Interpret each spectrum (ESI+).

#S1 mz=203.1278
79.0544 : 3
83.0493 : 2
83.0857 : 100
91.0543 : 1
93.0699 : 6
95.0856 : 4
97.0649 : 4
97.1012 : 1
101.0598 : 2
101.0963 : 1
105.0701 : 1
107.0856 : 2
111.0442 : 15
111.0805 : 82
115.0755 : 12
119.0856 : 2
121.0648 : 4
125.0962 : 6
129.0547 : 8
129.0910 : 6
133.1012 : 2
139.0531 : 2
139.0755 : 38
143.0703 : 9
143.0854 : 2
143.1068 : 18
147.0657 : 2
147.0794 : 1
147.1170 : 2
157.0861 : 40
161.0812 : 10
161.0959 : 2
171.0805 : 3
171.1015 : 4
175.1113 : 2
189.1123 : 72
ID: Ion C10H19O4+, likely [M+H]+ of C10H18O4; structure open. Elutes at 8.2 min.
Candidates for C10H18O4 [M+H]+, with the chance of each: 0.18 8-ethoxy-8-oxooctanoic acid, CCOC(=O)CCCCCCC(=O)O; 0.13 Dimethyl suberate, COC(=O)CCCCCCC(=O)OC; 0.09 Sebacic acid, O=C(O)CCCCCCCCC(=O)O; 0.08 COC(=O)CCCCCCCC(=O)O; 0.52 something else
Assigned peaks: 83.0857 C6H11+; 93.0699 C7H9+; 95.0856 C7H11+; 97.0649 C6H9O+; 111.0442 C6H7O2+ (C4H12O2 lost); 111.0805 C7H11O+ (C3H8O3 lost); 115.0755 C6H11O2+ (C4H8O2 lost); 121.0648 C8H9O+ (C2H10O3 lost); 125.0962 C8H13O+ (C2H6O3 lost); 129.0547 C6H9O3+ (C4H10O lost); 129.0910 C7H13O2+ (C3H6O2 lost); 139.0755 C8H11O2+ (C2H8O2 lost); 143.0703 C7H11O3+ (C3H8O lost); 143.1068 C8H15O2+ (C2H4O2 lost); 157.0861 C8H13O3+ (C2H6O lost); 161.0812 C7H13O4+ (C3H6 lost); 171.1015 C9H15O3+ (CH4O lost); 189.1123 C9H17O4+ (CH2 lost)

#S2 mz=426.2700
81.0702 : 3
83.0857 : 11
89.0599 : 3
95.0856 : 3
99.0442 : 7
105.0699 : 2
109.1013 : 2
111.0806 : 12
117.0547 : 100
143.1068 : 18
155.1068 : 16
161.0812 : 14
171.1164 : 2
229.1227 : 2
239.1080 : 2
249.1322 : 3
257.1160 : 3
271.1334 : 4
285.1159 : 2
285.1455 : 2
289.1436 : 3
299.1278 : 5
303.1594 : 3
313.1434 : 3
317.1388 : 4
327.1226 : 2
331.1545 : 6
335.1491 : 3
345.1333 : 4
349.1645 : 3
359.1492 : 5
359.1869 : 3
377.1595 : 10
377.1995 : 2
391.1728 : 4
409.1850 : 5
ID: Ion C19H40NO9+, likely [M+NH4]+ of C19H36O9; structure open. Elutes at 8.2 min.
Candidates for C19H36O9 [M+NH4]+, with the chance of each: 0.11 COC(=O)CCCCCCOCCOCCOCCOCCOCC(=O)OC (in silico); 0.89 something else
Assigned peaks: 83.0857 C6H11+; 99.0442 C5H7O2+; 111.0806 C7H11O+; 117.0547 C5H9O3+; 143.1068 C8H15O2+; 155.1068 C9H15O2+; 161.0812 C7H13O4+

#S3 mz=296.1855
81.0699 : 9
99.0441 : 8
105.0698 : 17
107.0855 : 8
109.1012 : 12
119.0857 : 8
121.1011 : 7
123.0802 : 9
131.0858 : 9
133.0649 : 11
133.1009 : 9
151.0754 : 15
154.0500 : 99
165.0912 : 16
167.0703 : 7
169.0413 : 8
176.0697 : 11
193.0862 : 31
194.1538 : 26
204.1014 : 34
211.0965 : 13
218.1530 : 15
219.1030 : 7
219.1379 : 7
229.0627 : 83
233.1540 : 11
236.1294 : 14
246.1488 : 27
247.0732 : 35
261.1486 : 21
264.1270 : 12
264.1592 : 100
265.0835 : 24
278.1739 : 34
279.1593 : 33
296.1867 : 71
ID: Composition C16H26NO4+; not identified further. Elutes at 8.3 min.
Assigned peaks: 81.0699 C6H9+; 99.0441 C5H7O2+; 105.0698 C8H9+; 107.0855 C8H11+; 109.1012 C8H13+; 119.0857 C9H11+; 121.1011 C9H13+; 123.0802 C8H11O+; 131.0858 C10H11+; 133.0649 C9H9O+; 133.1009 C10H13+; 151.0754 C9H11O2+; 154.0500 C7H8NO3+; 165.0912 C10H13O2+; 167.0703 C9H11O3+; 193.0862 C11H13O3+; 194.1538 C12H20NO+; 211.0965 C11H15O4+ (C5H11N lost); 219.1379 C14H19O2+ (C2H7NO2 lost); 233.1540 C15H21O2+ (CH5NO2 lost); 246.1488 C15H20NO2+ (CH6O2 lost); 261.1486 C16H21O3+ (H2O + NH3 lost); 264.1592 C15H22NO3+ (CH4O lost); 279.1593 C16H23O4+ (NH3 lost); 296.1867 precursor

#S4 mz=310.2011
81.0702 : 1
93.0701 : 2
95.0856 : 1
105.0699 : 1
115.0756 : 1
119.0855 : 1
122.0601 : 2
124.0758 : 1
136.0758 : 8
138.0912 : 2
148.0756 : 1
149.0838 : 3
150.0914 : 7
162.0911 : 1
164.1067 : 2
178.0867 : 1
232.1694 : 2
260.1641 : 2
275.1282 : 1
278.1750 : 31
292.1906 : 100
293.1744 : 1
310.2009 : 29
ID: Composition C17H28NO4+; not identified further. Elutes at 8.3 min.
Assigned peaks: 136.0758 C8H10NO+; 150.0914 C9H12NO+; 278.1750 C16H24NO3+ (CH4O lost); 292.1906 C17H26NO3+ (H2O lost); 310.2009 precursor

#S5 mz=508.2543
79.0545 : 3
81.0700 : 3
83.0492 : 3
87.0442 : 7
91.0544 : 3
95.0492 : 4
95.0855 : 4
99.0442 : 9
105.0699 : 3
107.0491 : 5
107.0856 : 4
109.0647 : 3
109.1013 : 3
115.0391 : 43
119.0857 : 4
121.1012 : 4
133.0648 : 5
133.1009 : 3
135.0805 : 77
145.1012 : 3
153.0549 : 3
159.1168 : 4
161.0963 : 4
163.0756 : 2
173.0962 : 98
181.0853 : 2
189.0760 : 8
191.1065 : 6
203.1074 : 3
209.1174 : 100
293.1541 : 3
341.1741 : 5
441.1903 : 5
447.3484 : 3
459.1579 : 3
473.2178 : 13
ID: Ion C26H38NO9+, likely [M+NH4]+ of C26H34O9; structure open. Class: Benzene and substituted derivatives. Elutes at 8.3 min.
Assigned peaks: 87.0442 C4H7O2+; 99.0442 C5H7O2+; 107.0491 C7H7O+; 115.0391 C5H7O3+; 119.0857 C9H11+; 133.0648 C9H9O+; 135.0805 C9H11O+; 173.0962 C12H13O+; 189.0760 C8H13O5+; 191.1065 C12H15O2+; 209.1174 C12H17O3+; 341.1741 C21H25O4+; 441.1903 C25H29O7+ (CH9NO2 lost); 473.2178 C26H33O8+ (H2O + NH3 lost)

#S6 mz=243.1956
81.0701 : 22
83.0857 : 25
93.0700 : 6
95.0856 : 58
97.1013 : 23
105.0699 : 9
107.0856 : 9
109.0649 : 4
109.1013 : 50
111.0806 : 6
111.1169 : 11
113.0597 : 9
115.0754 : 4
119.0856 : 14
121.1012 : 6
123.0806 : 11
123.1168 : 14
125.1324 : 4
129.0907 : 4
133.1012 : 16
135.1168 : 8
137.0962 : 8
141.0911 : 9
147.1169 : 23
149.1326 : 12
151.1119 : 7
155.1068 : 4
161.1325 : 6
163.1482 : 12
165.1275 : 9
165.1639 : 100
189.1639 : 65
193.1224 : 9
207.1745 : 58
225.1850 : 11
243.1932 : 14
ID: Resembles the [M+H]+ spectrum of 3-hydroxylauric acid (CCCCCCCCCC(O)CC(=O)O, m/z 217.1798); the precursor differs by +C2H2. That gives C14H26O3 ([M+H]+). Likely change: C2H2 more (two carbons and a double bond). Treat the relationship as a lead only. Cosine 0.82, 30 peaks. Elutes at 8.3 min.
Assigned peaks: 81.0701 C6H9+; 83.0857 C6H11+; 93.0700 C7H9+; 95.0856 C7H11+; 97.1013 C7H13+; 105.0699 C8H9+; 107.0856 C8H11+; 109.0649 C7H9O+; 109.1013 C8H13+; 111.0806 C7H11O+; 111.1169 C8H15+; 113.0597 C6H9O2+; 115.0754 C6H11O2+; 119.0856 C9H11+; 121.1012 C9H13+; 123.0806 C8H11O+; 123.1168 C9H15+; 125.1324 C9H17+; 129.0907 C7H13O2+; 133.1012 C10H13+; 141.0911 C8H13O2+; 147.1169 C11H15+ (C3H12O3 lost); 149.1326 C11H17+ (C3H10O3 lost); 155.1068 C9H15O2+ (C5H12O lost); 161.1325 C12H17+ (C2H10O3 lost); 163.1482 C12H19+ (C2H8O3 lost); 165.1275 C11H17O+ (C3H10O2 lost); 165.1639 C12H21+ (C2H6O3 lost); 189.1639 C14H21+ (3 H2O lost); 207.1745 C14H23O+ (2 H2O lost); 225.1850 C14H25O2+ (H2O lost); 243.1932 precursor

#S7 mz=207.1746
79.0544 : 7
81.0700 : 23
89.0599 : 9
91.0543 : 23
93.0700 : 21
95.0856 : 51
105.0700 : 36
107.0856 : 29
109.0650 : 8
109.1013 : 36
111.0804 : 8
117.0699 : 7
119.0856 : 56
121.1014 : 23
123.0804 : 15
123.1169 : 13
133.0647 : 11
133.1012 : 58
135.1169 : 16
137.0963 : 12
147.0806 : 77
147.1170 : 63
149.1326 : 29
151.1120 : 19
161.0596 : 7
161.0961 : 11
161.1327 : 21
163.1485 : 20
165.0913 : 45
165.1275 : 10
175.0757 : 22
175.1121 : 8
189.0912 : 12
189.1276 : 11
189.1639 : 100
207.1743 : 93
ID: Composition C14H23O+; not identified further. Co-elutes with S6, which gives this ion as a fragment: possibly formed in the source. Elutes at 8.3 min.
Assigned peaks: 79.0544 C6H7+; 81.0700 C6H9+; 91.0543 C7H7+; 93.0700 C7H9+; 95.0856 C7H11+; 105.0700 C8H9+; 107.0856 C8H11+; 109.0650 C7H9O+ (C7H14 lost); 109.1013 C8H13+ (C6H10O lost); 111.0804 C7H11O+ (C7H12 lost); 119.0856 C9H11+ (C5H12O lost); 121.1014 C9H13+ (C5H10O lost); 123.0804 C8H11O+ (C6H12 lost); 123.1169 C9H15+ (C5H8O lost); 133.1012 C10H13+ (C4H10O lost); 135.1169 C10H15+ (C4H8O lost); 137.0963 C9H13O+ (C5H10 lost); 147.1170 C11H15+ (C3H8O lost); 149.1326 C11H17+ (C3H6O lost); 151.1120 C10H15O+ (C4H8 lost); 161.1327 C12H17+ (C2H6O lost); 163.1485 C12H19+ (C2H4O lost); 165.1275 C11H17O+ (C3H6 lost); 189.1639 C14H21+ (H2O lost); 207.1743 precursor

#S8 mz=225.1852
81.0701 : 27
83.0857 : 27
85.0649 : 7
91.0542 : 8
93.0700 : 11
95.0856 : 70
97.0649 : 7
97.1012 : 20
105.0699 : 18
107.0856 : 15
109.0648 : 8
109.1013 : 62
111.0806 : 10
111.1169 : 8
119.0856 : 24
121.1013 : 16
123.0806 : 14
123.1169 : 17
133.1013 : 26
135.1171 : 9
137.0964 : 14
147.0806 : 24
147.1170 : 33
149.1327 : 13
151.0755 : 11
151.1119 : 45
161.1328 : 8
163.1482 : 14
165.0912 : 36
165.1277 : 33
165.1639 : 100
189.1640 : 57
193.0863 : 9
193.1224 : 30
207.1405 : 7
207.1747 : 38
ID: Composition C14H25O2+; not identified further. Elutes at 8.3 min.
Assigned peaks: 81.0701 C6H9+; 83.0857 C6H11+; 85.0649 C5H9O+; 91.0542 C7H7+; 93.0700 C7H9+; 95.0856 C7H11+; 97.0649 C6H9O+; 97.1012 C7H13+; 105.0699 C8H9+; 107.0856 C8H11+; 109.0648 C7H9O+; 109.1013 C8H13+; 111.0806 C7H11O+; 111.1169 C8H15+; 119.0856 C9H11+; 121.1013 C9H13+; 123.0806 C8H11O+; 123.1169 C9H15+; 135.1171 C10H15+ (C4H10O2 lost); 137.0964 C9H13O+ (C5H12O lost); 147.1170 C11H15+ (C3H10O2 lost); 149.1327 C11H17+ (C3H8O2 lost); 151.1119 C10H15O+ (C4H10O lost); 161.1328 C12H17+ (C2H8O2 lost); 163.1482 C12H19+ (C2H6O2 lost); 165.1277 C11H17O+ (C3H8O lost); 165.1639 C12H21+ (C2H4O2 lost); 189.1640 C14H21+ (2 H2O lost); 207.1747 C14H23O+ (H2O lost)

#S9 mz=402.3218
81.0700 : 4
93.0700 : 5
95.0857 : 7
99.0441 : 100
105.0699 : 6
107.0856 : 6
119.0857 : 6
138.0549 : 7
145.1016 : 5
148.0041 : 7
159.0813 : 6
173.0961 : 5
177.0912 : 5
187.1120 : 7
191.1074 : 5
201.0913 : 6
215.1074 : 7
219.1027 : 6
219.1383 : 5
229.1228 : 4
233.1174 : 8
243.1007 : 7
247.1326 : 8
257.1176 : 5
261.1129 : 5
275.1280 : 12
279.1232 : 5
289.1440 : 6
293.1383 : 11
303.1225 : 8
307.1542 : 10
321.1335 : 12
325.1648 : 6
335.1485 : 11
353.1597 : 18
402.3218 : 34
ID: Composition C22H44NO5+; not identified further. Elutes at 8.4 min.
Assigned peaks: 81.0700 C6H9+; 93.0700 C7H9+; 95.0857 C7H11+; 99.0441 C5H7O2+; 105.0699 C8H9+; 107.0856 C8H11+; 119.0857 C9H11+; 138.0549 C7H8NO2+; 145.1016 C11H13+; 159.0813 C11H11O+; 173.0961 C12H13O+; 177.0912 C11H13O2+; 187.1120 C13H15O+; 191.1074 C12H15O2+; 219.1383 C14H19O2+; 402.3218 precursor

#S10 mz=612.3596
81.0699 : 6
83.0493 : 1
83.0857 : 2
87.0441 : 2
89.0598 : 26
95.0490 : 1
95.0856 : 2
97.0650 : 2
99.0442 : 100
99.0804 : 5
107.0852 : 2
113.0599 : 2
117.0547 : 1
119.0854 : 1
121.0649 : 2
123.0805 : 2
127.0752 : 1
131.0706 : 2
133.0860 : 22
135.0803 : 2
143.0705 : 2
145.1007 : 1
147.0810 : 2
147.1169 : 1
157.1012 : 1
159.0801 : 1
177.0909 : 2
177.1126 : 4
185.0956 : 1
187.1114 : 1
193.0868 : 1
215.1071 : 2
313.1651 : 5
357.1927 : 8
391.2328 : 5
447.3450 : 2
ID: Ion C28H54NO13+, likely [M+NH4]+ of C28H50O13; structure open. Class: Carboxylic acids and derivatives. Elutes at 8.4 min.
Assigned peaks: 81.0699 C6H9+; 89.0598 C4H9O2+; 99.0442 C5H7O2+; 99.0804 C6H11O+; 133.0860 C6H13O3+; 177.1126 C8H17O4+; 313.1651 C16H25O6+; 391.2328 C19H35O8+

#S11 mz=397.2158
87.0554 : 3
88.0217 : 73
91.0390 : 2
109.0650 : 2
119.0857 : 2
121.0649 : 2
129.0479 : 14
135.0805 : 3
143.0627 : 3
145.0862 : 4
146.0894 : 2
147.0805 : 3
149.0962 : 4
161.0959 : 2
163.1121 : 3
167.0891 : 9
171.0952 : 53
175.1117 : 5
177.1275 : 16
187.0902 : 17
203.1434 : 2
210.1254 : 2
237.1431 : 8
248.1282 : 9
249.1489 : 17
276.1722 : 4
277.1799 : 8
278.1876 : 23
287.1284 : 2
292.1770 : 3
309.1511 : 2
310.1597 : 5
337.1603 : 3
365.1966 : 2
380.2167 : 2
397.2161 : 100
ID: Level 4: C20H32N2O4S | [M+H]+. Elutes at 8.5 min.
Assigned peaks: 87.0554 C3H7N2O+; 88.0217 C3H6NS+; 129.0479 C5H9N2S+; 135.0805 C9H11O+; 145.0862 C7H13O3+; 149.0962 C10H13O+; 167.0891 C10H15S+; 171.0952 C8H15N2S+; 175.1117 C12H15O+; 177.1275 C12H17O+; 187.0902 C8H15N2OS+; 237.1431 C13H21N2S+; 248.1282 C14H18NO3+; 249.1489 C15H21O3+; 277.1799 C17H25O3+; 278.1876 C17H26O3+•; 397.2161 precursor

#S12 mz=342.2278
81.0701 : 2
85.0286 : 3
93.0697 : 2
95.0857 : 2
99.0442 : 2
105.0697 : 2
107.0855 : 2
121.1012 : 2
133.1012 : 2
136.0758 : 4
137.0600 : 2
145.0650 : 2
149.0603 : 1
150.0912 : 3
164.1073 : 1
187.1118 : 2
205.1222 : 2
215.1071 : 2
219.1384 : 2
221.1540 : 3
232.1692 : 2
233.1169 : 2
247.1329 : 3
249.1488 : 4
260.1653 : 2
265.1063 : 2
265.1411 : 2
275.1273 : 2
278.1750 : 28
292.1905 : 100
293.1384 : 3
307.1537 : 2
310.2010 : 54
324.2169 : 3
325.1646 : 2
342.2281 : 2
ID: Ion C18H32NO5+, likely [M+H]+ of C18H31NO5; structure open. Elutes at 8.5 min.
Assigned peaks: 278.1750 C16H24NO3+ (C2H8O2 lost); 292.1905 C17H26NO3+ (CH6O2 lost); 310.2010 C17H28NO4+ (CH4O lost); 342.2281 precursor

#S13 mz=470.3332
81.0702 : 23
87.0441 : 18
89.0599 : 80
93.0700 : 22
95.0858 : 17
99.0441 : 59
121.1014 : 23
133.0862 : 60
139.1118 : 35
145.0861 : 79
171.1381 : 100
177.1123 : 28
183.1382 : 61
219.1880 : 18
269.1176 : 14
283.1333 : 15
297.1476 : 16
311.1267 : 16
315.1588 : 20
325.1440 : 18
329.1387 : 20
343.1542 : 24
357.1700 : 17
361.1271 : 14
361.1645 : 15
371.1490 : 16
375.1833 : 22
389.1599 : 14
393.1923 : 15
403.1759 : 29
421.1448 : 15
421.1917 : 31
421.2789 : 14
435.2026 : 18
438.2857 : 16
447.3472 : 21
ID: Ion C22H48NO9+, likely [M+NH4]+ of C22H44O9; structure open. Elutes at 8.5 min.
Assigned peaks: 81.0702 C6H9+; 87.0441 C4H7O2+; 89.0599 C4H9O2+; 93.0700 C7H9+; 95.0858 C7H11+; 99.0441 C5H7O2+; 121.1014 C9H13+; 133.0862 C6H13O3+; 139.1118 C9H15O+; 145.0861 C7H13O3+; 171.1381 C10H19O2+; 177.1123 C8H17O4+; 183.1382 C11H19O2+; 421.2789 C21H41O8+ (CH7NO lost)

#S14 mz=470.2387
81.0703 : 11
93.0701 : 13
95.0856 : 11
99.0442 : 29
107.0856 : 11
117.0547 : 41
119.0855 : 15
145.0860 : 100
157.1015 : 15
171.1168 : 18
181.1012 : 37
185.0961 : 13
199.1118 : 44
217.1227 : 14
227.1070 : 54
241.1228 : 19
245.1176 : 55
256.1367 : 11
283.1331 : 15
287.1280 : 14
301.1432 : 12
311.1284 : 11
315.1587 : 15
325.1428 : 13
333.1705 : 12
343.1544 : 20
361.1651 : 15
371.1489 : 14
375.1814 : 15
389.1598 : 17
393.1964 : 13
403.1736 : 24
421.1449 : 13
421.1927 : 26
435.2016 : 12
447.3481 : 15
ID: Composition C23H36NO9+; not identified further. Elutes at 8.6 min.
Assigned peaks: 81.0703 C6H9+; 93.0701 C7H9+; 95.0856 C7H11+; 99.0442 C5H7O2+; 107.0856 C8H11+; 117.0547 C5H9O3+; 119.0855 C9H11+; 145.0860 C7H13O3+; 157.1015 C12H13+; 171.1168 C13H15+; 181.1012 C14H13+; 185.0961 C13H13O+; 199.1118 C14H15O+; 217.1227 C14H17O2+; 227.1070 C15H15O2+; 241.1228 C16H17O2+; 245.1176 C15H17O3+; 325.1428 C20H21O4+; 333.1705 C19H25O5+; 343.1544 C20H23O5+; 361.1651 C20H25O6+; 371.1489 C21H23O6+ (C2H13NO3 lost); 375.1814 C21H27O6+ (C2H9NO3 lost); 389.1598 C21H25O7+ (C2H11NO2 lost); 435.2016 C23H31O8+ (H2O + NH3 lost)

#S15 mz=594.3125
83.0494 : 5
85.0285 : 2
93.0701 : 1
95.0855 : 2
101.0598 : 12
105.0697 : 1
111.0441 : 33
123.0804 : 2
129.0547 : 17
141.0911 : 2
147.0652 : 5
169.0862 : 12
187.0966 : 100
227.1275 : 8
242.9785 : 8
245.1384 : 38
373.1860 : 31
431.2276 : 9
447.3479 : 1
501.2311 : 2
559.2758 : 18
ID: Ion C27H48NO13+, likely [M+NH4]+ of C27H44O13; structure open. Elutes at 8.6 min.
Assigned peaks: 83.0494 C5H7O+; 101.0598 C5H9O2+; 111.0441 C6H7O2+; 129.0547 C6H9O3+; 147.0652 C6H11O4+; 169.0862 C9H13O3+; 187.0966 C9H15O4+; 227.1275 C12H19O4+; 245.1384 C12H21O5+; 373.1860 C18H29O8+; 431.2276 C21H35O9+; 559.2758 C27H43O12+ (H2O + NH3 lost)

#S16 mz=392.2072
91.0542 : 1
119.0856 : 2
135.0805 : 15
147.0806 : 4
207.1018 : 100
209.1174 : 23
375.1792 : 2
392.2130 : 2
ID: Composition C21H30NO6+; not identified further. Class: Benzene and substituted derivatives. Elutes at 8.6 min.
Assigned peaks: 135.0805 C9H11O+; 147.0806 C10H11O+; 207.1018 C12H15O3+; 209.1174 C12H17O3+

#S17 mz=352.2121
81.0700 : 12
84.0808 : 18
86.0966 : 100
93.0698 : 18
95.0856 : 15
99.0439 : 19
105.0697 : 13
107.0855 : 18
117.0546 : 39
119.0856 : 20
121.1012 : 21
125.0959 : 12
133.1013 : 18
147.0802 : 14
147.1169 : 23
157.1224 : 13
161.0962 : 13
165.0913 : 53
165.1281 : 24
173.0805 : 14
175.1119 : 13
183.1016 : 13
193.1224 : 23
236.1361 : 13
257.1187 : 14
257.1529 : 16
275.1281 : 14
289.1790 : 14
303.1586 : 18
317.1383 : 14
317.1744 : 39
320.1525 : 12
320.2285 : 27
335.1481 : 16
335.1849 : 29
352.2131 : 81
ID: Composition C19H30NO5+; not identified further. Elutes at 8.7 min.
Assigned peaks: 81.0700 C6H9+; 93.0698 C7H9+; 95.0856 C7H11+; 99.0439 C5H7O2+; 105.0697 C8H9+; 107.0855 C8H11+; 117.0546 C5H9O3+; 119.0856 C9H11+; 121.1012 C9H13+; 125.0959 C8H13O+; 133.1013 C10H13+; 147.0802 C10H11O+; 147.1169 C11H15+; 157.1224 C9H17O2+; 161.0962 C11H13O+; 165.0913 C10H13O2+; 165.1281 C11H17O+; 173.0805 C8H13O4+; 175.1119 C12H15O+; 183.1016 C10H15O3+; 193.1224 C12H17O2+; 257.1529 C17H21O2+ (C2H9NO3 lost); 275.1281 C16H19O4+ (C3H11NO lost); 303.1586 C18H23O4+ (CH7NO lost); 317.1744 C19H25O4+ (H2O + NH3 lost); 335.1849 C19H27O5+ (NH3 lost); 352.2131 precursor

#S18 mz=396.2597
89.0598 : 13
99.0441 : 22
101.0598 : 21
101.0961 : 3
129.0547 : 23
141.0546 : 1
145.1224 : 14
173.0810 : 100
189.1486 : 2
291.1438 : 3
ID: Ion C18H38NO8+, likely [M+NH4]+ of C18H34O8; structure open. Elutes at 8.7 min.
Candidates for C18H34O8 [M+NH4]+, with the chance of each: 0.19 CCCCOCCOCCOCCOCCOC(=O)CCCC(=O)OC (in silico); 0.81 something else
Assigned peaks: 89.0598 C4H9O2+; 99.0441 C5H7O2+; 101.0598 C5H9O2+; 129.0547 C6H9O3+; 145.1224 C8H17O2+; 173.0810 C8H13O4+

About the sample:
Source given for the study: environmental samples
MS platform: Q Exactive
Preparation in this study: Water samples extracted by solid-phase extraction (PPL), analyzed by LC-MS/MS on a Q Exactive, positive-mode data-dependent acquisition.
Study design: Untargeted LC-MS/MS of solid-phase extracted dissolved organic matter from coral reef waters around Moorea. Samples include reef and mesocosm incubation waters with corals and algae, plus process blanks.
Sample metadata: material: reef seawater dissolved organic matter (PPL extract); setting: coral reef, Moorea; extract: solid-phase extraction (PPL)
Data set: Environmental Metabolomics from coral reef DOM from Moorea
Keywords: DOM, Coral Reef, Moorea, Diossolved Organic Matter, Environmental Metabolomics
